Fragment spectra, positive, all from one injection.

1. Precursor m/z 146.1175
strong (>30%): 87.044 [C4H7O2+ (C3H9N lost)] 146.117 [C7H16NO2+ precursor]
medium (5-30%): 86.060 [C4H8NO+ (C3H8O lost)] 86.097 [C5H12N+ (C2H4O2 lost)] 118.086 [C5H12NO2+ (C2H4 lost)]
weak (<5%): 100.047 100.076 104.071 111.055 128.019 128.071 128.082
Annotation: The ion is C7H16NO2+. Likely class: Carboxylic acids and derivatives. Confidence 1.00. Retention time: 25 s.

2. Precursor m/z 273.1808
strong (>30%): 273.181 [C13H25N2O4+ precursor]
medium (5-30%): 124.076 [C7H10NO+] 142.086 [C7H12NO2+] 186.112 [C9H16NO3+ (C4H9NO lost)]
weak (<5%): 140.070 [C7H10NO2+] 158.081 [C7H12NO3+] 170.081 [C8H12NO3+] 196.096 [C10H14NO3+ (C3H11NO lost)] 214.107 [C10H16NO4+ (C3H9N lost)] 229.154 [C11H21N2O3+ (C2H4O lost)]
Annotation: The ion is C13H25N2O4+. Confidence 0.99. Retention time: 25 s.

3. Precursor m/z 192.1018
strong (>30%): 108.081 [C7H10N+ (C4H4O2 lost)] 135.044 [C8H7O2+ (C3H7N lost)] 176.107
medium (5-30%): 80.050 [C5H6N+] 87.044 [C4H7O2+] 107.049 [C7H7O+ (C4H7NO lost)] 136.075 [C8H10NO+ (C3H4O lost)] 148.076 [C9H10NO+ (C2H4O lost)] 148.112 [C10H14N+ (CO2 lost)] 150.077 150.091 [C9H12NO+ (C2H2O lost)] 158.097 176.071 [C10H10NO2+ (CH4 lost)]
weak (<5%): 94.065 [C6H8N+ (C5H6O2 lost)] 109.028 133.089 134.096 166.087 [C9H12NO2+ (C2H2 lost)]
Annotation: The ion is C11H14NO2+. Confidence 0.94. Retention time: 27 s.

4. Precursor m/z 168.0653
strong (>30%): 124.039 [C6H6NO2+ (C2H4O lost)] 168.065 [C8H10NO3+ precursor]
medium (5-30%): 124.076 [C7H10NO+ (CO2 lost)] 150.091
weak (<5%): 81.045 88.968 96.044 [C5H6NO+ (C3H4O2 lost)] 99.044 122.060 [C7H8NO+ (CH2O2 lost)] 122.070 126.054 [C6H8NO2+ (C2H2O lost)] 130.981 136.075 140.071 [C7H10NO2+ (CO lost)] 144.997 145.034 150.055 [C8H8NO2+ (H2O lost)] 153.054
Annotation: The ion is C8H10NO3+. Confidence 0.99. Retention time: 27 s.

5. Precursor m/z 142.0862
strong (>30%): 98.060 [C5H8NO+ (C2H4O lost)] 124.076 [C7H10NO+ (H2O lost)] 142.086 [C7H12NO2+ precursor]
medium (5-30%): 96.081 [C6H10N+ (CH2O2 lost)] 113.964 114.091 [C6H12NO+ (CO lost)]
weak (<5%): 79.054 81.070 [C6H9+ (CH3NO2 lost)] 82.029 82.065 90.948 96.045 100.076 110.032 114.055 118.967 119.019 131.974
Annotation: The ion is C7H12NO2+. Confidence 1.00. Retention time: 28 s.

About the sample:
Study organism: Homo sapiens
MS platform: Q Exactive
Preparation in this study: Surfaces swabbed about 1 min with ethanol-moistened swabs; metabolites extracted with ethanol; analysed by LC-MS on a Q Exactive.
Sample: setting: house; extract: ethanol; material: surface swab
Data set: Homechem LCMS data
